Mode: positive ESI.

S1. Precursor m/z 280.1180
120.0811 <999> C8H10N+ (C6H8O5 lost)
234.1248 <484>
216.1023 <139> C13H14NO2+ (CH2O2 + H2O lost)
166.0865 <135> C9H12NO2+ (C5H6O3 lost)
149.0236 <74> C8H5O3+ (C6H13NO2 lost)
165.0662 <62>
97.0290 <59> C5H5O2+ (C9H13NO3 lost)
87.0447 <48> C4H7O2+ (C10H11NO3 lost)
70.0660 <46> C4H8N+
183.0768 <42>
262.1195 <40>
Best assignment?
Likely formula C14H17NO5 ([M+H]+, ion C14H18NO5+). Likely class: Carboxylic acids and derivatives. (p = 0.94). RT 10.7 min.

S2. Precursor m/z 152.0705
110.0605 <999> C6H8NO+ (C2H2O lost)
152.0707 <735> precursor
107.0860 <92>
93.0705 <77> C7H9+ (CHNO2 lost)
111.0810 <68>
95.0498 <65> C6H7O+ (C2H3NO lost)
68.0503 <59> C4H6N+ (C4H4O2 lost)
107.0497 <55> C7H7O+ (CH3NO lost)
111.0445 <49> C6H7O2+ (C2H3N lost)
125.0601 <45> C7H9O2+ (HCN lost)
109.0653 <44> C7H9O+ (HNCO lost)
122.0240 <44> C6H4NO2+ (C2H6 lost)
79.0550 <41> C6H7+ (C2H3NO2 lost)
Identity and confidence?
Ion formula C8H10NO2+; adduct and structure open. (p = 1.00). RT 10.6 min.

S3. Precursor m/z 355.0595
268.0282 <999> C11H10NO5S+ (C3H5NO2 lost)
309.0550 <538> C13H13N2O5S+ (CH2O2 lost)
241.0284 <416> C9H9N2O4S+ (C5H6O3 lost)
146.0605 <313> C9H8NO+
214.0539 <206> C9H12NO3S+ (C5H3NO4 lost)
291.0443 <204> C13H11N2O4S+ (CH2O2 + H2O lost)
337.0498 <157> C14H13N2O6S+ (H2O lost)
131.0860 <117> C10H11+
124.0399 <90> C6H6NO2+
109.0655 <85> C7H9O+
209.1175 <81>
95.0499 <78> C6H7O+
149.0966 <78> C10H13O+
107.0862 <74> C8H11+
What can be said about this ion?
Best formula C14H14N2O7S as [M+H]+; not identified further. RT 10.5 min.

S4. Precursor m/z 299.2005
299.2018 <999> precursor
253.1954 <523> C19H25+ (CH2O2 lost)
217.1229 <408> C14H17O2+ (C6H10 lost)
107.0861 <366> C8H11+ (C12H16O2 lost)
159.1172 <327> C12H15+ (C8H12O2 lost)
145.1015 <322> C11H13+ (C9H14O2 lost)
171.1172 <301> C13H15+ (C7H12O2 lost)
81.0707 <297> C6H9+
189.0662 <284>
95.0862 <277> C7H11+
121.1017 <273> C9H13+ (C11H14O2 lost)
281.1922 <269> C20H25O+ (H2O lost)
95.0498 <263> C6H7O+
133.1014 <262> C10H13+ (C10H14O2 lost)
What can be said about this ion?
Formula only (level 4): ion C20H27O2+; adduct uncertain. RT 10.7 min.

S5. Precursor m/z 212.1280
109.1017 <999> C8H13+ (C3H5NO3 lost)
166.1228 <186> C10H16NO+ (CH2O2 lost)
99.0811 <159> C6H11O+ (C5H7NO2 lost)
156.0658 <147> C7H10NO3+ (C4H8 lost)
81.0707 <122> C6H9+ (C5H9NO3 lost)
67.0551 <93> C5H7+ (C6H11NO3 lost)
212.1287 <72> precursor
95.0862 <64> C7H11+ (C4H7NO3 lost)
135.1172 <60>
76.0401 <53>
107.0861 <52> C8H11+ (C3H7NO3 lost)
133.1016 <52>
149.0965 <47>
69.0708 <43> C5H9+ (C6H9NO3 lost)
Annotation?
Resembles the [M+H]+ spectrum of FA 9:2 (m/z 155.1067); the precursor differs by +C2H3NO. So [M+H]+ of C11H17NO3. The link is tentative. RT 10.7 min.

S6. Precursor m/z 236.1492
155.1070 <999> C9H15O2+ (CH7NO3 lost)
218.1011 <946>
109.1018 <587> C8H13+ (C2H9NO5 lost)
192.0857 <421>
201.1127 <324> C10H17O4+ (H2O + NH3 lost)
173.1180 <313> C9H17O3+ (CH5NO2 lost)
127.1123 <239> C8H15O+ (C2H7NO4 lost)
165.0915 <228> C10H13O2+ (H9NO3 lost)
137.0965 <127> C9H13O+ (CH9NO4 lost)
191.0826 <123>
190.1059 <98>
183.1019 <74> C10H15O3+ (2 H2O + NH3 lost)
218.0457 <68>
217.0977 <67>
Best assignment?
Likely formula C10H18O5 ([M+NH4]+, ion C10H22NO5+). (p = 0.92). RT 10.5 min.
Chance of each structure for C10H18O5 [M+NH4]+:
2-Hydroxydecanedioic acid, O=C(O)CCCCCCCC(O)C(=O)O 0.53
something else 0.47

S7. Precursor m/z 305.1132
130.0654 <999> C9H8N+ (C6H9NO5 lost)
148.0607 <162> C5H10NO4+ (C10H7NO lost)
241.0500 <77>
287.0556 <57>
174.0553 <57>
102.0555 <52> C4H8NO2+
84.0451 <48> C4H6NO+
What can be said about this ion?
Tentative: Indole-3-acetyl-L-glutamic acid (C15H16N2O5, [M+H]+), O=C(O)C(CCC(=O)O)NC(=O)Cc1c[nH]c2ccccc12, or a close isomer. Compound class: Organic acids and derivatives / Carboxylic acids and derivatives. RT 10.6 min.

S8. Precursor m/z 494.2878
184.0736 <999> C5H15NO4P+
224.0379 <388>
104.1075 <341> C5H14NO+
86.0971 <92> C5H12N+
264.1365 <56> C11H23NO4P+
What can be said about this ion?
Ion formula C23H45NO8P+; adduct and structure open. Likely class: Glycerophospholipids. (p = 0.99). RT 10.8 min.

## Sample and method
Species: Mus musculus
Acquired on: Q-Exactive
Study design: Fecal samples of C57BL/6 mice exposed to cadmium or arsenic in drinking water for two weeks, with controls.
This injection: medium: drinking water; method: nanoLC Q-Exactive positive DDA; time: 2 weeks exposure; material: feces; strain: C57BL/6
Dataset: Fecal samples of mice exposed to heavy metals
